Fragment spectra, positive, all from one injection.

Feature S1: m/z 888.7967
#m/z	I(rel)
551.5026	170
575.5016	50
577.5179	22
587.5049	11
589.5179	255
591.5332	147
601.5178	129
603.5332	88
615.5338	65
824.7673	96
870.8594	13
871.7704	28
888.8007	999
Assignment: Composition C56H106NO6+; not identified further. Eluted at 636 s.
Annotated peaks: 551.5026 = C35H67O4+ | 575.5016 = C37H67O4+ | 577.5179 = C37H69O4+ | 587.5049 = C38H67O4+ | 589.5179 = C38H69O4+ | 591.5332 = C38H71O4+ | 601.5178 = C39H69O4+ | 603.5332 = C39H71O4+ | 615.5338 = C40H71O4+ | 824.7673 = C51H102NO6+ | 871.7704 = C56H103O6+ | 888.8007 = C56H106NO6+ (precursor)

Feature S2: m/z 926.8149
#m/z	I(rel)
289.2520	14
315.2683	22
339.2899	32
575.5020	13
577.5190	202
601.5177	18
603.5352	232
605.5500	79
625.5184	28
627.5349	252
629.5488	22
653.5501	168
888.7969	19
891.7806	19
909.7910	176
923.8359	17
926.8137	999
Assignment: Lipid: TG 56:5 (C59H104O6, [M+NH4]+). Eluted at 637 s.
Annotated peaks: 289.2520 = C20H33O+ | 315.2683 = C22H35O+ | 339.2899 = C21H39O3+ | 575.5020 = C37H67O4+ | 577.5190 = C37H69O4+ | 601.5177 = C39H69O4+ | 603.5352 = C39H71O4+ | 605.5500 = C39H73O4+ | 625.5184 = C41H69O4+ | 627.5349 = C41H71O4+ | 629.5488 = C41H73O4+ | 653.5501 = C43H73O4+ | 888.7969 = C56H106NO6+ | 891.7806 = C59H103O5+ | 909.7910 = C59H105O6+ | 926.8137 = C59H108NO6+ (precursor)

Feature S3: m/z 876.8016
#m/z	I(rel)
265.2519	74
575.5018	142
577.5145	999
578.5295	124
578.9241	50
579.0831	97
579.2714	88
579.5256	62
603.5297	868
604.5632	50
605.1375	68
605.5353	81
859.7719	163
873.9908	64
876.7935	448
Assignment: [M+NH4]+ of TG 52:2, C55H102O6 (rule-based lipid annotation). Eluted at 639 s.
Annotated peaks: 265.2519 = C18H33O+ | 575.5018 = C37H67O4+ | 604.5632 = C39H74NO3+ | 859.7719 = C55H103O6+ | 876.7935 = C55H106NO6+ (precursor)

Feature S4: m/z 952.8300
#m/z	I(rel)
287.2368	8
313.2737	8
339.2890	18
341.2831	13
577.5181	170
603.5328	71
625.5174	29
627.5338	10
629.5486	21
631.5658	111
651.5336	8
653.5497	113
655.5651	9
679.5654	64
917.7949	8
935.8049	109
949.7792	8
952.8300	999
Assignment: [M+NH4]+ of TG 58:6, C61H106O6 (rule-based lipid annotation). Eluted at 640 s.
Annotated peaks: 287.2368 = C20H31O+ | 313.2737 = C19H37O3+ | 339.2890 = C21H39O3+ | 341.2831 = C24H37O+ | 577.5181 = C37H69O4+ | 603.5328 = C39H71O4+ | 625.5174 = C41H69O4+ | 627.5338 = C41H71O4+ | 629.5486 = C41H73O4+ | 631.5658 = C41H75O4+ | 651.5336 = C43H71O4+ | 653.5497 = C43H73O4+ | 655.5651 = C43H75O4+ | 679.5654 = C45H75O4+ | 917.7949 = C61H105O5+ | 935.8049 = C61H107O6+ | 952.8300 = C61H110NO6+ (precursor)

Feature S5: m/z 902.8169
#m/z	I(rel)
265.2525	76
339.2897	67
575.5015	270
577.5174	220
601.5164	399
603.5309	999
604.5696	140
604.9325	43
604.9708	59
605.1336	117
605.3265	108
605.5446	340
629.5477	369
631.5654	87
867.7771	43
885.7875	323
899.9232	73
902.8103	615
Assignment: Level 3: TG 54:3 | C57H104O6 | [M+NH4]+. Only the total of carbons and double bonds is known. Eluted at 641 s.
Annotated peaks: 265.2525 = C18H33O+ | 339.2897 = C21H39O3+ | 575.5015 = C37H67O4+ | 577.5174 = C37H69O4+ | 601.5164 = C39H69O4+ | 629.5477 = C41H73O4+ | 631.5654 = C41H75O4+ | 867.7771 = C57H103O5+ | 885.7875 = C57H105O6+ | 902.8103 = C57H108NO6+ (precursor)

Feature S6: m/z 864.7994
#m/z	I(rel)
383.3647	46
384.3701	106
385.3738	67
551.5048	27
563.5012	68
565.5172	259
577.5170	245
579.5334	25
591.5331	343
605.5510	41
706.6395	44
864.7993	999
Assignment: triacylglycerol; TG 51:1; C54H102O6; [M+NH4]+. Eluted at 647 s.
Annotated peaks: 551.5048 = C35H67O4+ | 563.5012 = C36H67O4+ | 565.5172 = C36H69O4+ | 577.5170 = C37H69O4+ | 579.5334 = C37H71O4+ | 591.5331 = C38H71O4+ | 605.5510 = C39H73O4+ | 864.7993 = C54H106NO6+ (precursor)

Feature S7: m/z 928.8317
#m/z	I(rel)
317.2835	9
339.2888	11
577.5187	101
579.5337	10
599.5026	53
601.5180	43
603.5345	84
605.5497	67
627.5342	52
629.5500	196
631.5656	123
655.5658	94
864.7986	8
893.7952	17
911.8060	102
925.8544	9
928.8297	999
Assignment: Lipid: TG 56:4 (C59H106O6, [M+NH4]+). Only the total of carbons and double bonds is known. Eluted at 647 s.
Annotated peaks: 317.2835 = C22H37O+ | 339.2888 = C21H39O3+ | 577.5187 = C37H69O4+ | 579.5337 = C37H71O4+ | 599.5026 = C39H67O4+ | 601.5180 = C39H69O4+ | 603.5345 = C39H71O4+ | 605.5497 = C39H73O4+ | 627.5342 = C41H71O4+ | 629.5500 = C41H73O4+ | 631.5656 = C41H75O4+ | 655.5658 = C43H75O4+ | 864.7986 = C54H106NO6+ | 893.7952 = C59H105O5+ | 911.8060 = C59H107O6+ | 928.8297 = C59H110NO6+ (precursor)

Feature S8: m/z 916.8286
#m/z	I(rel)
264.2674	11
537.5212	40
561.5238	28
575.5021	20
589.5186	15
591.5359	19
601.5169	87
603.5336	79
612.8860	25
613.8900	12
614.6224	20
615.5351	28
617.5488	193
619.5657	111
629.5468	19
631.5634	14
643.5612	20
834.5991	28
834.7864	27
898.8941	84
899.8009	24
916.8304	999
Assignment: Level 3: TG 55:3 | C58H106O6 | [M+NH4]+. Sum composition; the individual chains are not resolved. Eluted at 652 s.
Annotated peaks: 264.2674 = C18H34N+ | 537.5212 = C35H69O3+ | 561.5238 = C37H69O3+ | 575.5021 = C37H67O4+ | 589.5186 = C38H69O4+ | 591.5359 = C38H71O4+ | 601.5169 = C39H69O4+ | 603.5336 = C39H71O4+ | 614.6224 = C42H80NO+ | 615.5351 = C40H71O4+ | 617.5488 = C40H73O4+ | 619.5657 = C40H75O4+ | 629.5468 = C41H73O4+ | 631.5634 = C41H75O4+ | 834.7864 = C53H104NO5+ | 899.8009 = C58H107O6+ | 916.8304 = C58H110NO6+ (precursor)

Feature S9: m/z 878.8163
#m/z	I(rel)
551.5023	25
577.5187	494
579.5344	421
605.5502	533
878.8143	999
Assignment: [M+NH4]+ of TG 52:1, C55H104O6 (rule-based lipid annotation). Eluted at 654 s.
Annotated peaks: 551.5023 = C35H67O4+ | 577.5187 = C37H69O4+ | 579.5344 = C37H71O4+ | 605.5502 = C39H73O4+ | 878.8143 = C55H108NO6+ (precursor)

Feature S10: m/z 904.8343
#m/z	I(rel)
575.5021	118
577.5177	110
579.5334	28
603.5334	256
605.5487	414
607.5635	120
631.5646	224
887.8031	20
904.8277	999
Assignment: Level 3: TG 54:2 | C57H106O6 | [M+NH4]+. Sum composition; the individual chains are not resolved. Eluted at 656 s.
Annotated peaks: 575.5021 = C37H67O4+ | 577.5177 = C37H69O4+ | 579.5334 = C37H71O4+ | 603.5334 = C39H71O4+ | 605.5487 = C39H73O4+ | 607.5635 = C39H75O4+ | 631.5646 = C41H75O4+ | 887.8031 = C57H107O6+ | 904.8277 = C57H110NO6+ (precursor)

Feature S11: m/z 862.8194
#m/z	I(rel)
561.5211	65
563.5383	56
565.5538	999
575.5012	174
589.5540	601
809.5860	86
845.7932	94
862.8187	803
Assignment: Level 3: C55H104O5 | [M+NH4]+ | TG O-52:2 or isomer. Sum composition; the individual chains are not resolved. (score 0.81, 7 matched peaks). Eluted at 667 s.
Annotated peaks: 561.5211 = C37H69O3+ | 565.5538 = C37H73O3+ | 862.8187 = C55H108NO5+ (precursor)

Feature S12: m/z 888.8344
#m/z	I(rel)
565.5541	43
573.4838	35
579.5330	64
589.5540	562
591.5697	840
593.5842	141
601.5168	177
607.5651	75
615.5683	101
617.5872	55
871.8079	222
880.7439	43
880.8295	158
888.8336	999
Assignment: Ion formula probably C57H110NO5+. Eluted at 667 s.
Annotated peaks: 565.5541 = C37H73O3+ | 579.5330 = C37H71O4+ | 589.5540 = C39H73O3+ | 591.5697 = C39H75O3+ | 593.5842 = C39H77O3+ | 607.5651 = C39H75O4+ | 615.5683 = C41H75O3+ | 617.5872 = C41H77O3+ | 871.8079 = C57H107O5+ | 888.8336 = C57H110NO5+ (precursor)

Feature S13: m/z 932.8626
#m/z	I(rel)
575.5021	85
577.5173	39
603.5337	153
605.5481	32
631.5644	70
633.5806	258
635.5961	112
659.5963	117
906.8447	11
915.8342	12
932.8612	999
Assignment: [M+NH4]+ of TG 56:2, C59H110O6 (rule-based lipid annotation). Eluted at 670 s.
Annotated peaks: 575.5021 = C37H67O4+ | 577.5173 = C37H69O4+ | 603.5337 = C39H71O4+ | 605.5481 = C39H73O4+ | 631.5644 = C41H75O4+ | 633.5806 = C41H77O4+ | 635.5961 = C41H79O4+ | 659.5963 = C43H79O4+ | 906.8447 = C57H112NO6+ | 915.8342 = C59H111O6+ | 932.8612 = C59H114NO6+ (precursor)

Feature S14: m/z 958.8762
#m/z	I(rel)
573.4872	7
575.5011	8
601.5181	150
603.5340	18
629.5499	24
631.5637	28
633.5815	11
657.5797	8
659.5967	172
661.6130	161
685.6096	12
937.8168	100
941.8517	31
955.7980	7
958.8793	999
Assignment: [M+NH4]+ of TG 58:3, C61H112O6 (rule-based lipid annotation). Eluted at 672 s.
Annotated peaks: 573.4872 = C37H65O4+ | 575.5011 = C37H67O4+ | 601.5181 = C39H69O4+ | 603.5340 = C39H71O4+ | 629.5499 = C41H73O4+ | 631.5637 = C41H75O4+ | 633.5815 = C41H77O4+ | 657.5797 = C43H77O4+ | 659.5967 = C43H79O4+ | 661.6130 = C43H81O4+ | 685.6096 = C45H81O4+ | 941.8517 = C61H113O6+ | 958.8793 = C61H116NO6+ (precursor)

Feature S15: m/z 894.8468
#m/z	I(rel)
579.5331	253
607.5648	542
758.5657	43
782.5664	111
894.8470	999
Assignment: triacylglycerol; TG 53:0; C56H108O6; [M+NH4]+. Only the total of carbons and double bonds is known. Eluted at 674 s.
Annotated peaks: 579.5331 = C37H71O4+ | 607.5648 = C39H75O4+ | 894.8470 = C56H112NO6+ (precursor)

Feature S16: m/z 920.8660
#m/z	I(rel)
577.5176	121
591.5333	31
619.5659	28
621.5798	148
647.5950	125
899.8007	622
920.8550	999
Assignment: [M+NH4]+ of TG 55:1, C58H110O6 (rule-based lipid annotation). Eluted at 675 s.
Annotated peaks: 577.5176 = C37H69O4+ | 591.5333 = C38H71O4+ | 619.5659 = C40H75O4+ | 621.5798 = C40H77O4+ | 647.5950 = C42H79O4+ | 920.8550 = C58H114NO6+ (precursor)

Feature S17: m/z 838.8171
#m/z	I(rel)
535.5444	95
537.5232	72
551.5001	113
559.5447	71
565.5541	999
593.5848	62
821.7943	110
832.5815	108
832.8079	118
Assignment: Ion formula probably C53H108NO5+. Eluted at 677 s.
Annotated peaks: 535.5444 = C36H71O2+ | 537.5232 = C35H69O3+ | 565.5541 = C37H73O3+ | 593.5848 = C39H77O3+ | 821.7943 = C53H105O5+

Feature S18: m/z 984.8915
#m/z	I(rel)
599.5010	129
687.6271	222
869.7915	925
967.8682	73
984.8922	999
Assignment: triacylglycerol; TG 60:4; C63H114O6; [M+NH4]+. Eluted at 678 s.
Annotated peaks: 599.5010 = C39H67O4+ | 687.6271 = C45H83O4+ | 869.7915 = C57H105O5+ | 967.8682 = C63H115O6+ | 984.8922 = C63H118NO6+ (precursor)

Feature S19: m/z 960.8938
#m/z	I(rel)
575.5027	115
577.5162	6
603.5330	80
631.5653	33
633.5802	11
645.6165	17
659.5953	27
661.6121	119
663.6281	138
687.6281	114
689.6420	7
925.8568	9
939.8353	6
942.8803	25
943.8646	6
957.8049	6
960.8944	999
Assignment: Lipid: TG 58:2 (C61H114O6, [M+NH4]+). Sum composition; the individual chains are not resolved. Eluted at 685 s.
Annotated peaks: 575.5027 = C37H67O4+ | 577.5162 = C37H69O4+ | 603.5330 = C39H71O4+ | 631.5653 = C41H75O4+ | 633.5802 = C41H77O4+ | 645.6165 = C43H81O3+ | 659.5953 = C43H79O4+ | 661.6121 = C43H81O4+ | 663.6281 = C43H83O4+ | 687.6281 = C45H83O4+ | 689.6420 = C45H85O4+ | 925.8568 = C61H113O5+ | 942.8803 = C61H116NO5+ | 943.8646 = C61H115O6+ | 960.8944 = C61H118NO6+ (precursor)

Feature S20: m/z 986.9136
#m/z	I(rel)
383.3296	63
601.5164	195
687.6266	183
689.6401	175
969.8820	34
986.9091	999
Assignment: Lipid: TG 60:3 (C63H116O6, [M+NH4]+). Eluted at 690 s.
Annotated peaks: 383.3296 = C27H43O+ | 601.5164 = C39H69O4+ | 687.6266 = C45H83O4+ | 689.6401 = C45H85O4+ | 969.8820 = C63H117O6+ | 986.9091 = C63H120NO6+ (precursor)

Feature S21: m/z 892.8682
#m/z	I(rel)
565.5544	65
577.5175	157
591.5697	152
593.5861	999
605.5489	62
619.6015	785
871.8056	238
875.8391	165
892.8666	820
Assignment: Ion formula probably C57H114NO5+. Eluted at 693 s.
Annotated peaks: 565.5544 = C37H73O3+ | 591.5697 = C39H75O3+ | 593.5861 = C39H77O3+ | 619.6015 = C41H79O3+ | 875.8391 = C57H111O5+ | 892.8666 = C57H114NO5+ (precursor)

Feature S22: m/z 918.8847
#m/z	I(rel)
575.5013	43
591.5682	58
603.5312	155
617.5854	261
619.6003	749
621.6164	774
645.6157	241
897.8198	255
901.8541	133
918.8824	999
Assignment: Ion formula probably C59H116NO5+. Eluted at 695 s.
Annotated peaks: 591.5682 = C39H75O3+ | 617.5854 = C41H77O3+ | 619.6003 = C41H79O3+ | 621.6164 = C41H81O3+ | 645.6157 = C43H81O3+ | 901.8541 = C59H113O5+ | 918.8824 = C59H116NO5+ (precursor)

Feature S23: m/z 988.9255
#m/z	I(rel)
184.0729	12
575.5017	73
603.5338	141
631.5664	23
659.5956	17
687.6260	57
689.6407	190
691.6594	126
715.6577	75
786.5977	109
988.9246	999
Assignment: triacylglycerol; TG 60:2; C63H118O6; [M+NH4]+. Eluted at 703 s.
Annotated peaks: 575.5017 = C37H67O4+ | 603.5338 = C39H71O4+ | 631.5664 = C41H75O4+ | 659.5956 = C43H79O4+ | 687.6260 = C45H83O4+ | 689.6407 = C45H85O4+ | 691.6594 = C45H87O4+ | 715.6577 = C47H87O4+ | 988.9246 = C63H122NO6+ (precursor)

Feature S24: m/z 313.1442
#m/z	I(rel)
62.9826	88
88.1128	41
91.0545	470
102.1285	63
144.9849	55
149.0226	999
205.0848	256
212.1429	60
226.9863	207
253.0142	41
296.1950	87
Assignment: Unknown. Eluted at 712 s.

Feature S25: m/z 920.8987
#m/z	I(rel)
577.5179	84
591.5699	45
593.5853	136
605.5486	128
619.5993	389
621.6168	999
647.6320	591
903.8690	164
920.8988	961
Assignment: Ion formula probably C59H118NO5+. Eluted at 713 s.
Annotated peaks: 591.5699 = C39H75O3+ | 593.5853 = C39H77O3+ | 619.5993 = C41H79O3+ | 621.6168 = C41H81O3+ | 647.6320 = C43H83O3+ | 903.8690 = C59H115O5+ | 920.8988 = C59H118NO5+ (precursor)

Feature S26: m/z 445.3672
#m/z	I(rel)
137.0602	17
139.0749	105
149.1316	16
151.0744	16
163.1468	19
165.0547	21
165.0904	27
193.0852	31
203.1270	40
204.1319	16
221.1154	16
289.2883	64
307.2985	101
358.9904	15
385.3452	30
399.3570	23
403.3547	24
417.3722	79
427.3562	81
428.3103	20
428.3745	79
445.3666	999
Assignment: Composition C29H49O3+; not identified further. Eluted at 716 s.
Annotated peaks: 137.0602 = C8H9O2+ | 139.0749 = C8H11O2+ | 149.1316 = C11H17+ | 151.0744 = C9H11O2+ | 165.0547 = C9H9O3+ | 165.0904 = C10H13O2+ | 193.0852 = C11H13O3+ | 289.2883 = C21H37+ | 307.2985 = C21H39O+ | 385.3452 = C27H45O+ | 403.3547 = C27H47O2+ | 417.3722 = C28H49O2+ | 427.3562 = C29H47O2+ | 445.3666 = C29H49O3+ (precursor)

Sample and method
Run type: pooled QC
Project: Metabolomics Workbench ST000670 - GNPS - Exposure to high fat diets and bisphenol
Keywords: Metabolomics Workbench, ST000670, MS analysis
